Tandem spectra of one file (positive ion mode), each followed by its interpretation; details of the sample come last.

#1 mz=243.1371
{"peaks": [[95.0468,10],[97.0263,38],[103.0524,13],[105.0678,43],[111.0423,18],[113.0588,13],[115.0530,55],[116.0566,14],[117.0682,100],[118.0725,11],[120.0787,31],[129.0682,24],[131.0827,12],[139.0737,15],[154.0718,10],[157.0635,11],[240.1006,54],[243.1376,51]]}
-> Ion formula C16H19O2+; adduct and structure open. It comes off at 7.6 min.
Peak formulas, by exact mass: m/z 95.0468 C6H7O+; m/z 97.0263 C5H5O2+; m/z 103.0524 C8H7+; m/z 105.0678 C8H9+; m/z 111.0423 C6H7O2+; m/z 113.0588 C6H9O2+; m/z 115.0530 C9H7+; m/z 117.0682 C9H9+; m/z 129.0682 C10H9+; m/z 131.0827 C10H11+; m/z 139.0737 C8H11O2+; m/z 157.0635 C11H9O+ (loss of C5H10O); m/z 243.1376 C16H19O2+ precursor

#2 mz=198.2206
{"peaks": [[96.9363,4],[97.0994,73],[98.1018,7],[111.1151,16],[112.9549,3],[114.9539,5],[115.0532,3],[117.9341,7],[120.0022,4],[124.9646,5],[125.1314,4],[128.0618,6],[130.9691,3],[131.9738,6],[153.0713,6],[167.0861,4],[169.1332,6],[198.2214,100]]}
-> Ion formula C13H28N+; adduct and structure open. It comes off at 8.3 min.
Peak formulas, by exact mass: m/z 97.0994 C7H13+; m/z 111.1151 C8H15+ (loss of C5H13N); m/z 125.1314 C9H17+ (loss of C4H11N); m/z 198.2214 C13H28N+ precursor

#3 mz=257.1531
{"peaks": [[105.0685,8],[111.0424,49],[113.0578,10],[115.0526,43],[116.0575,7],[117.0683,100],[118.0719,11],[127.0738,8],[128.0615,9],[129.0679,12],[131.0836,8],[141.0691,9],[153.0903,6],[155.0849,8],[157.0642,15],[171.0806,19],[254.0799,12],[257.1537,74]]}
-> Tentative composition C17H21O2+. Another ion of the same compound would help confirm this. It comes off at 8.3 min.
Peak formulas, by exact mass: m/z 105.0685 C8H9+; m/z 111.0424 C6H7O2+; m/z 113.0578 C6H9O2+; m/z 115.0526 C9H7+; m/z 117.0683 C9H9+; m/z 127.0738 C7H11O2+; m/z 129.0679 C10H9+; m/z 131.0836 C10H11+; m/z 141.0691 C11H9+; m/z 153.0903 C9H13O2+; m/z 155.0849 C12H11+; m/z 157.0642 C11H9O+; m/z 171.0806 C12H11O+ (loss of C5H10O); m/z 257.1537 C17H21O2+ precursor

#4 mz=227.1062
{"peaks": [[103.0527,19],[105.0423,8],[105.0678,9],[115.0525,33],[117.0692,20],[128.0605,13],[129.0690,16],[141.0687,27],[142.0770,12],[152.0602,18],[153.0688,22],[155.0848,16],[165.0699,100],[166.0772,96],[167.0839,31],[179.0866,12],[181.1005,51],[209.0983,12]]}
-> Ion formula C15H15O2+; adduct and structure open. It comes off at 8.5 min.
Peak formulas, by exact mass: m/z 103.0527 C8H7+; m/z 105.0678 C8H9+; m/z 115.0525 C9H7+; m/z 117.0692 C9H9+; m/z 129.0690 C10H9+ (loss of C5H6O2); m/z 141.0687 C11H9+ (loss of C4H6O2); m/z 153.0688 C12H9+ (loss of C3H6O2); m/z 155.0848 C12H11+ (loss of C3H4O2); m/z 165.0699 C13H9+ (loss of C2H6O2); m/z 167.0839 C13H11+ (loss of C2H4O2); m/z 181.1005 C14H13+ (loss of CH2O2)

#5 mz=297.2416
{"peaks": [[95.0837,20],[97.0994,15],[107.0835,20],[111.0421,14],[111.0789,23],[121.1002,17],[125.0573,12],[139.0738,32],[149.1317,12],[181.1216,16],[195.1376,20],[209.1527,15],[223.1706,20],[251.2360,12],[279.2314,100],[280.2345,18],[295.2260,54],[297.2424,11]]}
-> Ion formula C18H33O3+; adduct and structure open. It comes off at 10.7 min.
Peak formulas, by exact mass: m/z 95.0837 C7H11+; m/z 97.0994 C7H13+; m/z 107.0835 C8H11+; m/z 111.0421 C6H7O2+; m/z 111.0789 C7H11O+; m/z 121.1002 C9H13+; m/z 125.0573 C7H9O2+; m/z 139.0738 C8H11O2+; m/z 149.1317 C11H17+; m/z 181.1216 C11H17O2+; m/z 195.1376 C12H19O2+; m/z 209.1527 C13H21O2+ (loss of C5H12O); m/z 251.2360 C17H31O+ (loss of CH2O2); m/z 279.2314 C18H31O2+ (loss of H2O); m/z 297.2424 C18H33O3+ precursor

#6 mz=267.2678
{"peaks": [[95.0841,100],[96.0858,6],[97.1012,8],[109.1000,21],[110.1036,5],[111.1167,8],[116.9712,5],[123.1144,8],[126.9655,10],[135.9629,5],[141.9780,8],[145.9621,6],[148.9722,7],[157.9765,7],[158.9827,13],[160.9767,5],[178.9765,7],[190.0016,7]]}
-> Ion formula C18H35O+; adduct and structure open. It comes off at 13.6 min.
Peak formulas, by exact mass: m/z 95.0841 C7H11+; m/z 97.1012 C7H13+; m/z 109.1000 C8H13+; m/z 111.1167 C8H15+; m/z 123.1144 C9H15+

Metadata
Species: Photorhabdus
Acquired on: impact
Preparation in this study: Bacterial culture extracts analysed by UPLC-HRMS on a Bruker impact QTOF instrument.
Study design: UPLC-HRMS screen of 30 entomopathogenic bacterial strains of the genera Xenorhabdus and Photorhabdus. Culture extracts of each strain were measured alongside blanks and medium controls to compare their metabolite profiles.
Title: Xenorhabdus Photorhabdus GoetheUni
Accession: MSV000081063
